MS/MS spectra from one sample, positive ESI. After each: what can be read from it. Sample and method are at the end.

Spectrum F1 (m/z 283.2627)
strong (>30%): 247.2415 [C18H31+ (loss of 2 H2O)] 265.2521 [C18H33O+ (loss of H2O)] 283.2616 [C18H35O2+ (precursor)]
medium (5-30%): 83.0851 [C6H11+] 85.1010 [C6H13+ (loss of C12H22O2)] 97.1003 [C7H13+ (loss of C11H22O2)] 121.1006 [C9H13+ (loss of C9H22O2)] 135.1157 [C10H15+ (loss of C8H20O2)] 139.1116 [C9H15O+ (loss of C9H20O)] 149.1321 [C11H17+ (loss of C7H18O2)] 153.1270 [C10H17O+ (loss of C8H18O)] 163.1478 167.1420 [C11H19O+ (loss of C7H16O)] 177.1633
ID: The ion is C18H35O2+. Confidence 1.00. Retention 507 s.

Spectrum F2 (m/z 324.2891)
strong (>30%): 324.2887 [C20H38NO2+ (precursor)]
medium (5-30%): 81.0699 [C6H9+] 95.0862 [C7H11+] 283.2630 [C18H35O2+ (loss of C2H3N)] 306.2792 [C20H36NO+ (loss of H2O)]
weak (<5%): 83.0864 97.0997 245.2286 247.2412 [C18H31+ (loss of C2H7NO2)] 263.2379 265.2534 266.2528 284.2668 307.2624 [C20H35O2+ (loss of NH3)]
ID: The ion is C20H38NO2+. Confidence 1.00. Retention 507 s.

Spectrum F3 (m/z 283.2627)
strong (>30%): 83.0852 [C6H11+] 247.2421 [C18H31+ (loss of 2 H2O)] 265.2513 [C18H33O+ (loss of H2O)] 283.2625 [C18H35O2+ (precursor)]
medium (5-30%): 97.0636 [C6H9O+ (loss of C12H26O)] 121.1009 [C9H13+ (loss of C9H22O2)] 125.0952 [C8H13O+ (loss of C10H22O)] 135.1162 [C10H15+ (loss of C8H20O2)] 139.1123 149.1318 [C11H17+ (loss of C7H18O2)] 153.1280 167.1425 [C11H19O+ (loss of C7H16O)] 199.1695 [C12H23O2+ (loss of C6H12)] 266.2534
ID: The ion is C18H35O2+. Confidence 1.00. Retention 508 s.

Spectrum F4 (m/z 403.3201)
strong (>30%): 385.3088 [C26H41O2+ (loss of H2O)]
medium (5-30%): 133.1017 135.1173 [C10H15+] 147.1170 [C11H15+] 161.1323 [C12H17+] 175.1486 215.1787 [C16H23+ (loss of C10H20O3)] 223.1708 229.1945 [C17H25+ (loss of C9H18O3)] 275.1983 [C18H27O2+ (loss of C8H16O)] 339.2684 [C24H35O+ (loss of C2H8O2)] 340.2730 386.3125 403.3249
ID: The ion is C26H43O3+. Confidence 1.00. Retention 516 s.

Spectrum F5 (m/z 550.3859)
strong (>30%): 184.0725 [C5H15NO4P+] 550.3870 [C28H57NO7P+ (precursor)]
medium (5-30%): 104.1067 [C5H14NO+] 124.9988 [C2H6O4P+] 258.1091 [C8H21NO6P+] 367.3178 [C23H43O3+ (loss of C5H14NO4P)] 532.3813
weak (<5%): 88.0380 [C3H6NO2+] 105.1074 185.0756 186.0747 240.0972 497.2764 547.3040
ID: Fragments are those of a lysophosphatidylcholine. Mass fits LPC 20:1, C28H56NO7P, as [M+H]+. Retention 516 s.

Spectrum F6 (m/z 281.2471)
strong (>30%): 81.0696 [C6H9+] 95.0855 [C7H11+ (loss of C11H22O2)] 97.1004 [C7H13+ (loss of C11H20O2)] 109.1009 [C8H13+ (loss of C10H20O2)] 123.1164 [C9H15+ (loss of C9H18O2)] 141.1272 [C9H17O+ (loss of C9H16O)] 245.2257 [C18H29+ (loss of 2 H2O)] 253.2505 [C17H33O+ (loss of CO)] 263.2368 [C18H31O+ (loss of H2O)] 281.2454 [C18H33O2+ (precursor)]
medium (5-30%): 79.0539 [C6H7+] 83.0850 [C6H11+ (loss of C12H22O2)] 121.1002 [C9H13+ (loss of C9H20O2)] 235.2430
ID: The ion is C18H33O2+. Confidence 1.00. Retention 524 s.

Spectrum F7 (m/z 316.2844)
strong (>30%): 299.2571 [C18H35O3+ (loss of NH3)]
medium (5-30%): 97.1009 [C7H13+] 111.1139 123.1170 [C9H15+ (loss of C9H23NO3)] 137.1323 [C10H17+ (loss of C8H21NO3)] 141.1276 [C9H17O+ (loss of C9H21NO2)] 253.2483 263.2347 [C18H31O+ (loss of 2 H2O + NH3)] 281.2476 [C18H33O2+ (loss of H2O + NH3)] 300.2607
weak (<5%): 83.0837 85.1032 95.0835 109.1014 [C8H13+]
ID: Likely formula C18H34O3 ([M+NH4]+, ion C18H38NO3+). Confidence 0.95. Retention 525 s.
Chance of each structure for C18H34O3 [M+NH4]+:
  10-Oxooctadecanoic acid, CCCCCCCCC(=O)CCCCCCCCC(=O)O, p=0.28
  FA 18:1+1O, CCCCCCCCC1OC1CCCCCCCC(=O)O, p=0.05
  none of these, p=0.67

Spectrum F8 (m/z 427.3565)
strong (>30%): 121.1023 177.1630 [C13H21+] 409.3449 [C29H45O+ (loss of H2O)] 427.3568 [C29H47O2+ (precursor)]
medium (5-30%): 145.1013 [C11H13+] 149.1304 159.1160 [C12H15+] 161.1318 [C12H17+] 175.1458 189.1629 [C14H21+] 191.1754 203.1778 [C15H23+] 219.1752 233.1902 [C16H25O+ (loss of C13H22O)]
ID: The ion is C29H47O2+. Confidence 1.00. Retention 531 s.

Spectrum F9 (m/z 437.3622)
strong (>30%): 123.0428 [C7H7O2+] 419.3506 [C27H47O3+ (loss of H2O)]
medium (5-30%): 109.1021 123.1161 [C9H15+] 137.0590 [C8H9O2+] 149.0581 163.0746 [C10H11O2+] 183.0418 313.2731 [C19H37O3+ (loss of C8H12O)] 401.3427 402.3450 417.3367 420.3595 435.2769
ID: The ion is C27H49O4+. Confidence 0.97. Retention 533 s.

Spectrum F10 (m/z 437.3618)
strong (>30%): 123.0435 [C7H7O2+] 401.3383 [C27H45O2+ (loss of 2 H2O)] 419.3491 [C27H47O3+ (loss of H2O)] 420.3528
medium (5-30%): 81.0707 83.0852 [C6H11+] 135.0829 137.0589 [C8H9O2+] 149.0593 [C9H9O2+] 151.0755 [C9H11O2+] 163.0743 [C10H11O2+] 221.1829 313.2661 317.2501
ID: Likely formula C27H48O4 ([M+H]+, ion C27H49O4+). Class: Fatty Acyls. Confidence 0.91. Retention 534 s.
Chance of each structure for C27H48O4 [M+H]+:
  OCCCCCCCCCCCCCCCCCCCC(O)Cc1cc(O)cc(O)c1 (in silico), p=0.07
  CCCCCCC(O)C(O)CCCCCCCCCCCCCc1cc(O)cc(O)c1 (in silico), p=0.06
  none of these, p=0.87

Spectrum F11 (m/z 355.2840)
strong (>30%): 245.2266 [C18H29+ (loss of C3H10O4)] 263.2368 [C18H31O+ (loss of C3H8O3)] 337.2733 [C21H37O3+ (loss of H2O)]
medium (5-30%): 81.0696 [C6H9+] 83.0856 [C6H11+] 95.0848 [C7H11+] 109.1010 [C8H13+] 121.1006 [C9H13+] 123.1160 [C9H15+] 175.1472 [C13H19+ (loss of C8H20O4)] 246.2289 264.2388 338.2763 355.2820 [C21H39O4+ (precursor)]
ID: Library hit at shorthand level: MG 18:2 | C21H38O4 | [M+H]+. Retention 539 s.

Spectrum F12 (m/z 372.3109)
strong (>30%): 245.2261 [C18H29+ (loss of C3H13NO4)] 263.2360 [C18H31O+ (loss of C3H11NO3)] 337.2737 [C21H37O3+ (loss of H2O + NH3)]
medium (5-30%): 81.0700 [C6H9+] 95.0849 [C7H11+] 109.1014 [C8H13+] 123.1172 [C9H15+] 131.0027 133.0995 163.1475 [C12H19+] 264.2412 337.2057 338.2768 355.2843
ID: [M+NH4]+ of C21H38O4. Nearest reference: MG 18:2; the fit is partial. Retention 540 s.

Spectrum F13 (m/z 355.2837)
strong (>30%): 245.2257 [C18H29+ (loss of C3H10O4)] 263.2365 [C18H31O+ (loss of C3H8O3)] 337.2741 [C21H37O3+ (loss of H2O)]
medium (5-30%): 81.0691 [C6H9+] 95.0849 [C7H11+] 109.1004 [C8H13+] 123.1163 [C9H15+] 135.1160 [C10H15+] 149.1320 [C11H17+] 165.1629 [C12H21+ (loss of C9H18O4)] 246.2294 264.2402 338.2774 355.2851 [C21H39O4+ (precursor)]
ID: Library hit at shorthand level: MG 18:2 | C21H38O4 | [M+H]+. Retention 540 s.

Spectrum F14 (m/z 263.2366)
strong (>30%): 263.2373 [C18H31O+ (precursor)]
medium (5-30%): 81.0693 [C6H9+ (loss of C12H22O)] 95.0853 [C7H11+ (loss of C11H20O)] 119.0841 [C9H11+ (loss of C9H20O)] 123.1168 [C9H15+ (loss of C9H16O)] 147.1183 245.2244 [C18H29+ (loss of H2O)]
weak (<5%): 79.0537 [C6H7+ (loss of C12H24O)] 109.1036 137.1349 161.1354 165.1629 [C12H21+ (loss of C6H10O)] 175.1460 179.1799
ID: The ion is C18H31O+. May be an in-source fragment. Confidence 1.00. Retention 541 s.

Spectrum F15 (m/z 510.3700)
strong (>30%): 142.0260 [C2H9NO4P+] 369.3498 [C27H45+ (loss of C2H8NO4P)]
medium (5-30%): 147.1157 [C11H15+] 161.1302 341.3061 370.3529
weak (<5%): 135.1197 136.1185 137.1319 [C10H17+] 143.0251 149.1331 203.1752 215.1787 [C16H23+] 510.3740 [C29H53NO4P+ (precursor)]
ID: C29H52NO4P, [M+H]+: CC(C)CCCC(C)C1CCC2C3CC=C4CC(OP(=O)(O)OCCN)CCC4(C)C3CCC12C or an isomer (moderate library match). Retention 550 s.

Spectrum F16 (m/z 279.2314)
strong (>30%): 81.0696 [C6H9+ (loss of C12H22O2)] 95.0849 [C7H11+ (loss of C11H20O2)] 279.2315 [C18H31O2+ (precursor)]
medium (5-30%): 107.0848 [C8H11+ (loss of C10H20O2)] 109.1010 [C8H13+ (loss of C10H18O2)] 111.1178 119.0872 121.1005 [C9H13+ (loss of C9H18O2)] 123.1169 [C9H15+ (loss of C9H16O2)] 137.1311 [C10H17+ (loss of C8H14O2)] 149.0959 [C10H13O+ (loss of C8H18O)] 195.1380 [C12H19O2+ (loss of C6H12)] 261.2166
weak (<5%): 159.1159
ID: The ion is C18H31O2+. Confidence 1.00. Retention 552 s.

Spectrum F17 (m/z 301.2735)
strong (>30%): 121.1007 [C9H13+ (loss of C9H24O3)] 135.1161 [C10H15+ (loss of C8H22O3)] 149.1302 219.2104 [C16H27+ (loss of C2H10O3)] 237.2194 [C16H29O+ (loss of C2H8O2)] 255.2299 [C16H31O2+ (loss of C2H6O)]
medium (5-30%): 97.1028 107.0856 [C8H11+ (loss of C10H26O3)] 109.1003 [C8H13+ (loss of C10H24O3)] 181.1613 199.1676 [C12H23O2+ (loss of C6H14O)] 238.2270 256.2392 283.2631 [C18H35O2+ (loss of H2O)]
ID: Likely formula C18H36O3 ([M+H]+, ion C18H37O3+). Class: Fatty Acyls. Confidence 0.96. Retention 554 s.
Chance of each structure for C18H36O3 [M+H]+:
  ethyl 10-hydroxyhexadecanoate, CCCCCCC(O)CCCCCCCCC(=O)OCC, p=0.06
  ethyl 11-hydroxyhexadecanoate, CCCCCC(O)CCCCCCCCCC(=O)OCC, p=0.05
  ethyl 16-hydroxyhexadecanoate, CCOC(=O)CCCCCCCCCCCCCCCO, p=0.04
  none of these, p=0.85

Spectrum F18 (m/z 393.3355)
strong (>30%): 123.0438 [C7H7O2+] 375.3237 [C25H43O2+ (loss of H2O)]
medium (5-30%): 124.0463 137.0625 263.2002 [C17H27O2+ (loss of C8H18O)] 319.2628 [C21H35O2+ (loss of C4H10O)] 376.3247
weak (<5%): 165.0898 [C10H13O2+] 222.1280 281.0935 291.2043 347.2616 377.3291 378.3358
ID: Likely formula C25H44O3 ([M+H]+, ion C25H45O3+). Confidence 0.90. Retention 574 s.

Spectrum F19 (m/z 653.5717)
strong (>30%): 281.2466 [C18H33O2+] 327.2886 [C20H39O3+]
medium (5-30%): 97.1018 245.2254 [C18H29+] 263.2364 [C18H31O+] 282.2524 309.2785 [C20H37O2+] 328.2917
weak (<5%): 111.1157 [C8H15+] 149.1318 [C11H17+] 161.1309 163.1460 193.1586 264.2424
ID: The ion is C40H77O6+. Confidence 0.94. Retention 575 s.

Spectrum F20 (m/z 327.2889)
strong (>30%): 83.0848 [C6H11+] 97.1008 [C7H13+] 111.1164 [C8H15+] 245.2254 [C18H29+ (loss of C2H10O3)] 263.2365 [C18H31O+ (loss of C2H8O2)] 281.2468 [C18H33O2+ (loss of C2H6O)] 327.2881 [C20H39O3+ (precursor)]
medium (5-30%): 95.0852 [C7H11+] 109.1004 [C8H13+] 121.1006 [C9H13+] 135.1159 [C10H15+ (loss of C10H24O3)] 149.1322 [C11H17+ (loss of C9H22O3)] 264.2399 282.2505
ID: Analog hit: FA 18:2 ethyl ester | [M+H]+ | delta +18.0106 | +H2O. Ion formula C20H39O3+. Most simply water added: a hydrated form, or a less dehydrated ion of the same compound, position undetermined. The scaffold is a hypothesis. Retention 576 s.

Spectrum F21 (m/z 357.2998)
strong (>30%): 247.2418 [C18H31+ (loss of C3H10O4)] 265.2526 [C18H33O+ (loss of C3H8O3)] 339.2874 [C21H39O3+ (loss of H2O)]
medium (5-30%): 81.0686 [C6H9+] 83.0850 [C6H11+] 95.0854 [C7H11+] 97.1006 [C7H13+] 121.1001 [C9H13+] 135.1156 [C10H15+] 149.1313 [C11H17+] 248.2402 266.2532 340.2921 357.2952 [C21H41O4+ (precursor)]
ID: MG 18:1, C21H40O4, [M+H]+ (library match). Retention 580 s.

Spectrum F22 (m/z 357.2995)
strong (>30%): 247.2408 [C18H31+ (loss of C3H10O4)] 265.2525 [C18H33O+ (loss of C3H8O3)] 339.2881 [C21H39O3+ (loss of H2O)]
medium (5-30%): 81.0692 [C6H9+] 83.0851 [C6H11+] 95.0856 [C7H11+] 97.1004 [C7H13+] 109.0991 121.1008 [C9H13+] 135.1165 [C10H15+] 149.1325 [C11H17+] 266.2541 340.2923 357.2992 [C21H41O4+ (precursor)]
ID: Lipid MG 18:1 (C21H40O4, [M+H]+), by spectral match. Retention 582 s.

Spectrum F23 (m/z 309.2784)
strong (>30%): 81.0688 [C6H9+] 83.0848 [C6H11+] 123.1168 [C9H15+ (loss of C11H22O2)] 245.2258 [C18H29+ (loss of C2H8O2)] 263.2367 [C18H31O+ (loss of C2H6O)] 309.2785 [C20H37O2+ (precursor)]
medium (5-30%): 95.0852 [C7H11+] 109.1007 [C8H13+] 111.1139 121.1021 125.0951 [C8H13O+ (loss of C12H24O)] 139.1119 [C9H15O+ (loss of C11H22O)] 175.1471 246.2302
ID: Likely formula C20H36O2 ([M+H]+, ion C20H37O2+). Confidence 0.94. Retention 583 s.

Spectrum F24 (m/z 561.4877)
strong (>30%): 97.1010 [C7H13+] 111.1161 [C8H15+] 245.2259 [C18H29+] 263.2367 [C18H31O+] 281.2472 [C18H33O2+] 561.4861 [C36H65O4+ (precursor)]
medium (5-30%): 81.0688 [C6H9+] 83.0854 [C6H11+] 125.1313 [C9H17+] 139.1469 [C10H19+] 151.1121 [C10H15O+] 199.1680 [C12H23O2+] 264.2410 543.4731 [C36H63O3+ (loss of H2O)]
ID: The ion is C36H65O4+. Confidence 1.00. Retention 587 s.

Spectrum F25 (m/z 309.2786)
strong (>30%): 245.2269 263.2363 [C18H31O+ (loss of C2H6O)] 309.2782 [C20H37O2+ (precursor)]
medium (5-30%): 83.0854 [C6H11+] 95.0856 [C7H11+] 97.1010 [C7H13+] 109.1005 [C8H13+] 123.1164 [C9H15+ (loss of C11H22O2)] 147.1172 [C11H15+ (loss of C9H22O2)] 149.1320 [C11H17+ (loss of C9H20O2)] 161.1320 [C12H17+ (loss of C8H20O2)] 179.1786 [C13H23+ (loss of C7H14O2)] 246.2297 264.2408
ID: Likely formula C20H36O2 ([M+H]+, ion C20H37O2+). Class: Fatty Acyls. Confidence 0.98. Retention 588 s.

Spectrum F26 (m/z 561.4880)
strong (>30%): 97.1008 [C7H13+] 245.2263 [C18H29+] 263.2357 [C18H31O+] 281.2472 [C18H33O2+] 561.4845 [C36H65O4+ (precursor)]
medium (5-30%): 83.0852 [C6H11+] 95.0850 [C7H11+] 111.1156 [C8H15+] 123.1157 [C9H15+] 133.1001 [C10H13+] 147.1162 [C11H15+] 211.1694 [C13H23O2+] 264.2368 543.4811
ID: The ion is C36H65O4+. Confidence 1.00. Retention 588 s.

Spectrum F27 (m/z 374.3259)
strong (>30%): 265.2515 [C18H33O+ (loss of C3H11NO3)] 339.2884 [C21H39O3+ (loss of H2O + NH3)] 357.3002 [C21H41O4+ (loss of NH3)]
medium (5-30%): 81.0697 [C6H9+] 83.0851 [C6H11+] 95.0854 [C7H11+] 109.0983 121.1006 [C9H13+] 135.1160 [C10H15+] 247.2409 [C18H31+ (loss of C3H13NO4)] 248.2454 266.2549 340.2957 358.3008
ID: [M+NH4]+ of MG 18:1, C21H40O4. Confidence 0.92. Retention 590 s.

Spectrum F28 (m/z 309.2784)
strong (>30%): 245.2262 [C18H29+ (loss of C2H8O2)] 263.2358 [C18H31O+ (loss of C2H6O)] 309.2780 [C20H37O2+ (precursor)]
medium (5-30%): 81.0702 [C6H9+] 83.0848 [C6H11+] 95.0848 [C7H11+] 97.1007 [C7H13+] 109.1001 [C8H13+] 121.1016 [C9H13+ (loss of C11H24O2)] 123.1170 [C9H15+ (loss of C11H22O2)] 147.1159 [C11H15+ (loss of C9H22O2)] 179.1790 [C13H23+ (loss of C7H14O2)] 246.2263 264.2403
ID: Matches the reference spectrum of FA 18:2 ethyl ester: C20H36O2, ion [M+H]+. Retention 591 s.

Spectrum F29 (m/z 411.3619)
strong (>30%): 411.3615 [C29H47O+ (precursor)]
medium (5-30%): 121.1010 [C9H13+] 135.1178 149.1324 [C11H17+] 161.1336 175.1490 177.1649 189.1643 191.1796 [C14H23+] 193.1588 [C13H21O+] 203.1793 [C15H23+] 217.1944 [C16H25+ (loss of C13H22O)] 245.2257 [C18H29+ (loss of C11H18O)] 393.3510 [C29H45+ (loss of H2O)]
ID: The ion is C29H47O+. Confidence 0.98. Retention 602 s.
Chance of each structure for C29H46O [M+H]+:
  CC1CCC2(C)CCC3(C)C(=CCC4C5(C)CCC(=O)C(C)C5CCC43C)C2C1C, p=0.10
  none of these, p=0.90

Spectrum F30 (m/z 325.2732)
strong (>30%): 279.2308 [C18H31O2+ (loss of C2H6O)]
medium (5-30%): 81.0694 [C6H9+] 93.0692 [C7H9+] 95.0848 [C7H11+] 99.0798 [C6H11O+] 109.1012 [C8H13+] 121.0988 123.1158 [C9H15+] 139.1131 147.1141 231.1571 261.2197 [C18H29O+ (loss of C2H8O2)] 280.2368 325.2737 [C20H37O3+ (precursor)]
ID: The ion is C20H37O3+. This ion alone may not settle the call. Confidence 0.96. Retention 606 s.

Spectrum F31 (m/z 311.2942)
strong (>30%): 247.2416 [C18H31+ (loss of C2H8O2)] 265.2522 [C18H33O+ (loss of C2H6O)] 311.2938 [C20H39O2+ (precursor)]
medium (5-30%): 81.0708 83.0866 97.1009 [C7H13+] 107.0854 [C8H11+] 109.0994 111.1169 [C8H15+] 121.0993 135.1165 [C10H15+ (loss of C10H24O2)] 177.1651 248.2445 266.2570
ID: Likely formula C20H38O2 ([M+H]+, ion C20H39O2+). Confidence 0.97. Retention 620 s.

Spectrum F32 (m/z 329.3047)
strong (>30%): 247.2422 [C18H31+ (loss of C2H10O3)] 265.2520 [C18H33O+ (loss of C2H8O2)] 311.2937 [C20H39O2+ (loss of H2O)]
medium (5-30%): 81.0689 [C6H9+] 83.0864 95.0839 97.1006 [C7H13+] 111.1154 [C8H15+] 121.1008 [C9H13+] 135.1163 [C10H15+ (loss of C10H26O3)] 149.1314 [C11H17+ (loss of C9H24O3)] 163.1470 [C12H19+ (loss of C8H22O3)] 266.2549 312.2960
ID: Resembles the [M+H]+ spectrum of Methyl 12-hydroxyoctadecanoate (CCCCCCC(O)CCCCCCCCCCC(=O)OC, m/z 315.2894); the precursor differs by +CH2. Likely C20H40O3, observed as [M+H]+. Suggests one more CH2 (methylated form or homolog). Treat the relationship as a lead only. Retention 620 s.

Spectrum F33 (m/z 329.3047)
strong (>30%): 265.2526 [C18H33O+ (loss of C2H8O2)] 311.2942 [C20H39O2+ (loss of H2O)]
medium (5-30%): 81.0693 [C6H9+] 83.0849 [C6H11+] 95.0853 [C7H11+] 97.1007 [C7H13+] 111.1159 [C8H15+] 121.1005 [C9H13+] 135.1164 [C10H15+ (loss of C10H26O3)] 149.1319 [C11H17+ (loss of C9H24O3)] 163.1472 [C12H19+ (loss of C8H22O3)] 247.2413 [C18H31+ (loss of C2H10O3)] 266.2553 312.2971
ID: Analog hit: Methyl 12-hydroxyoctadecanoate | CCCCCCC(O)CCCCCCCCCCC(=O)OC | [M+H]+ | delta +14.0157 | +CH2. Ion C20H41O3+, neutral C20H40O3. Probably one more CH2 (methylated form or homolog); the site is not known. The scaffold is a hypothesis. Retention 622 s.

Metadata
Species: Mus musculus
Acquired on: Bruker impact HD (Q-TOF)
Preparation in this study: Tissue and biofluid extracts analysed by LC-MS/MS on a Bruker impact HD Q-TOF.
Time: embryonic day 17.5
Title: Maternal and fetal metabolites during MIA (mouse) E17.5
Tags: Microbiome, pregnancy, fetomaternal
